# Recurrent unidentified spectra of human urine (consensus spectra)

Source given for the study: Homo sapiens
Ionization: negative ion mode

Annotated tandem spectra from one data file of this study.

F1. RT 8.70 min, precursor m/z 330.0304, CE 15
strong (>30%): 249.941 250.072 [C12H12NO5- (loss of SO3)] 330.029 [precursor]
medium (5-30%): 100.004 [C3H2NO3-] 154.059 187.007 [C7H7O4S-] 250.940
weak (<5%): 113.024 [C5H5O3-] 153.056 [C8H9O3-]
Annotation: C12H12NO8S-; most likely C12H13NO8S as [M-H]-. No structure assigned. Confidence 0.97.

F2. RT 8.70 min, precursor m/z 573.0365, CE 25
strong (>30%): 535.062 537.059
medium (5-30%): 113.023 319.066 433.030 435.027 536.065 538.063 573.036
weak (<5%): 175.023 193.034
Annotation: Unknown.

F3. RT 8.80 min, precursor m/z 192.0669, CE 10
strong (>30%): 74.025 [C2H4NO2-] 192.067 [precursor]
Annotation: The ion is C10H10NO3-. Confidence 1.00.

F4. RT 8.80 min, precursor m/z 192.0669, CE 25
strong (>30%): 74.025 [C2H4NO2-]
medium (5-30%): 192.067 [precursor]
Annotation: The ion is C10H10NO3-. Confidence 1.00.

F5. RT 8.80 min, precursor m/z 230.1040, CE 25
strong (>30%): 74.025 [C2H4NO2-] 116.072 [C5H10NO2-] 150.056 [C8H8NO2- (loss of C2H8O3)] 151.040 [C8H7O3- (loss of C2H9NO2)] 184.950
medium (5-30%): 69.034 [C4H5O-] 79.957 111.081 [C7H11O-] 112.040 [C5H6NO2-] 113.024 [C5H5O3-] 140.960 142.124 [C8H16NO- (loss of C2O4)] 151.076 [C9H11O2- (loss of CH5NO3)] 156.955 168.103 [C9H14NO2- (loss of CH2O3)] 212.093 [C10H14NO4- (loss of H2O)] 230.103 [precursor]
Annotation: C10H16NO5-; most likely C10H17NO5 as [M-H]-. No structure assigned. Likely class: Carboxylic acids and derivatives. Confidence 1.00.
Possible structures for C10H17NO5 [M-H]- (probability): CC(C)C(NC(=O)CCCC(=O)O)C(=O)O 0.16 | none of these 0.84

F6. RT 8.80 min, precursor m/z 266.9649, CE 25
strong (>30%): 160.842 187.007 [C7H7O4S- (loss of SO3)]
medium (5-30%): 79.957 107.050 [C7H7O-]
Annotation: C7H7O7S2-; most likely C7H8O7S2 as [M-H]-. No structure assigned. Likely class: Organic sulfuric acids and derivatives. Confidence 0.98.

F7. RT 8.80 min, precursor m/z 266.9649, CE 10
strong (>30%): 187.007 [C7H7O4S- (loss of SO3)]
medium (5-30%): 160.842
Annotation: C7H7O7S2-; most likely C7H8O7S2 as [M-H]-. No structure assigned. Likely class: Organic sulfuric acids and derivatives. Confidence 0.98.

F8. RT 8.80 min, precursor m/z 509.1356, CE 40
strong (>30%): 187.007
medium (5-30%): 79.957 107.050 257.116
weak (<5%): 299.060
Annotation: Unknown.

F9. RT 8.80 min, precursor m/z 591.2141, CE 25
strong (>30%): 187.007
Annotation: Not annotated.

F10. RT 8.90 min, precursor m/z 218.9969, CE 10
strong (>30%): 218.997 [precursor]
weak (<5%): 79.957 80.965 [HO3S-] 107.050 139.040 [C7H7O3- (loss of SO3)] 151.040 175.037
Annotation: C7H7O6S-; most likely C7H8O6S as [M-H]-. No structure assigned. Likely class: Organic sulfuric acids and derivatives. Confidence 0.91.
Possible structures for C7H8O6S [M-H]- (probability): Methylpyrogallol sulfate 2, COc1cccc(OS(=O)(=O)O)c1O 0.08 | Methylpyrogallol sulfate 1, COc1cccc(O)c1OS(=O)(=O)O 0.08 | (4-hydroxy-2-methoxyphenyl) hydrogen sulfate, COc1cc(O)ccc1OS(=O)(=O)O 0.04 | 2-methylpyrogallol sulfate, COc1c(O)cccc1OS(=O)(=O)O 0.04 | none of these 0.76

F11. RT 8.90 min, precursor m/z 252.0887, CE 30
strong (>30%): 94.030 [C5H4NO-]
medium (5-30%): 96.045 [C5H6NO-]
weak (<5%): 124.040 [C6H6NO2-] 178.087 [C10H12NO2- (loss of C2H2O3)]
Annotation: Best ion formula, uncertain: C12H14NO5-. Confidence 0.63.

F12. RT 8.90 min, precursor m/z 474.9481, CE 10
strong (>30%): 394.990 [C16H11O8S2- (loss of SO3)] 474.946 [precursor]
medium (5-30%): 187.007 428.941 [C15H9O9S3- (loss of CH2O2)]
weak (<5%): 348.984
Annotation: The ion is C16H11O11S3-. Confidence 0.95.

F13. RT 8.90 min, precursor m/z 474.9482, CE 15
strong (>30%): 187.007 394.990 [C16H11O8S2- (loss of SO3)]
medium (5-30%): 315.033 348.984 [C15H9O6S2-]
Annotation: The ion is C16H11O11S3-. Confidence 0.95.

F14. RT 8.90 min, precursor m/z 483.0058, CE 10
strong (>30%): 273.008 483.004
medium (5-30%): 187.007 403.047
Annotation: Unassigned.

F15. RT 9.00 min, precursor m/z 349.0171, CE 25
strong (>30%): 182.027 [C8H8NO2S-]
medium (5-30%): 183.031 269.060 [C11H13N2O4S- (loss of SO3)]
weak (<5%): 121.991 [C2H4NO3S-] 261.985 [C8H8NO5S2- (loss of C3H5NO2)]
Annotation: C11H13N2O7S2-; most likely C11H14N2O7S2 as [M-H]-. No structure assigned. Confidence 0.99.
Possible structures for C11H14N2O7S2 [M-H]- (probability): CC(=O)Nc1ccc(OS(=O)(=O)O)c(SCC(N)C(=O)O)c1 (in silico) 0.16 | NC(CSC(Cc1ccc(OS(=O)(=O)O)cc1)=NO)C(=O)O (in silico) 0.03 | none of these 0.81

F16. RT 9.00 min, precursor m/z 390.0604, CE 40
strong (>30%): 310.102 [C17H16N3OS- (loss of SO3)]
medium (5-30%): 79.957 240.036
Annotation: C17H16N3O4S2-; most likely C17H17N3O4S2 as [M-H]-. No structure assigned. Likely class: Benzothiazepines. Confidence 0.99.
Possible structures for C17H17N3O4S2 [M-H]- (probability): O=S(=O)(O)Oc1ccc2c(c1)Sc1ccccc1C(N1CCNCC1)=N2 (in silico) 0.22 | none of these 0.78

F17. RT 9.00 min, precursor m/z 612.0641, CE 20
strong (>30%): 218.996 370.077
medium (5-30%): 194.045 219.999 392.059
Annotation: Unknown.

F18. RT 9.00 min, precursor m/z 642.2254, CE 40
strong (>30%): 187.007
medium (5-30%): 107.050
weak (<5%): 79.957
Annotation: No annotation.

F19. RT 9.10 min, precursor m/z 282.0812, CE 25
strong (>30%): 164.038 [C5H10NO3S-]
medium (5-30%): 62.991 [CH3OS-] 100.040 [C4H6NO2-]
Annotation: C13H16NO4S-; most likely C13H17NO4S as [M-H]-. No structure assigned. Likely class: Carboxylic acids and derivatives. Confidence 1.00.
Possible structures for C13H17NO4S [M-H]- (probability): 4-methylsulfinyl-2-[(2-phenylacetyl)amino]butanoic acid, CS(=O)CCC(NC(=O)Cc1ccccc1)C(=O)O (in silico) 0.22 | none of these 0.78

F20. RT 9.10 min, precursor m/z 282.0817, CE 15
strong (>30%): 164.039 [C5H10NO3S-] 282.081 [precursor]
Annotation: C13H16NO4S-; most likely C13H17NO4S as [M-H]-. No structure assigned. Likely class: Carboxylic acids and derivatives. Confidence 1.00.
Possible structures for C13H17NO4S [M-H]- (probability): 4-methylsulfinyl-2-[(2-phenylacetyl)amino]butanoic acid, CS(=O)CCC(NC(=O)Cc1ccccc1)C(=O)O (in silico) 0.22 | none of these 0.78

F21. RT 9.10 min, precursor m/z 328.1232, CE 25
strong (>30%): 328.122 [precursor]
medium (5-30%): 248.165 [C15H22NO2- (loss of SO3)]
weak (<5%): 79.957 249.169
Annotation: C15H22NO5S-; most likely C15H23NO5S as [M-H]-. No structure assigned. Confidence 0.98.
Possible structures for C15H23NO5S [M-H]- (probability): CN(C)CC1CCCCC1(O)c1cccc(OS(=O)(=O)O)c1 0.18 | CCCCCCCCNC(=O)c1ccc(OS(=O)(=O)O)cc1 (in silico) 0.07 | none of these 0.75

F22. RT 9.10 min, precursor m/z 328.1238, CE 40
strong (>30%): 248.166 [C15H22NO2- (loss of SO3)]
medium (5-30%): 79.957 328.123 [precursor]
weak (<5%): 93.035 [C6H5O-]
Annotation: C15H22NO5S-; most likely C15H23NO5S as [M-H]-. No structure assigned. Likely class: Organic sulfuric acids and derivatives. Confidence 0.98.
Possible structures for C15H23NO5S [M-H]- (probability): CN(C)CC1CCCCC1(O)c1cccc(OS(=O)(=O)O)c1 0.18 | CCCCCCCCNC(=O)c1ccc(OS(=O)(=O)O)cc1 (in silico) 0.07 | none of these 0.75

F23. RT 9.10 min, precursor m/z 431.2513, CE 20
strong (>30%): 357.214 [C16H29N4O5- (loss of C3H6O2)] 387.224 [C17H31N4O6- (loss of C2H4O)] 431.250 [precursor]
medium (5-30%): 113.023 161.986 358.217 363.166 388.228 401.240 [C18H33N4O6- (loss of CH2O)] 402.243
weak (<5%): 130.086 270.145 [C12H20N3O4-] 369.214 [C17H29N4O5- (loss of C2H6O2)]
Annotation: The ion is C19H35N4O7-. Confidence 1.00.

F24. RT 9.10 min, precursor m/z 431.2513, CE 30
strong (>30%): 357.214 [C16H29N4O5- (loss of C3H6O2)]
medium (5-30%): 129.102 [C6H13N2O-] 130.086 161.986 187.108 [C8H15N2O3-] 313.224 [C15H29N4O3-] 358.217 363.165 387.224 [C17H31N4O6- (loss of C2H4O)]
weak (<5%): 226.119 [C10H16N3O3-] 325.224
Annotation: The ion is C19H35N4O7-. Confidence 1.00.

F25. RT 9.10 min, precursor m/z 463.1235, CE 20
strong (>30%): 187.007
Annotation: Unassigned.
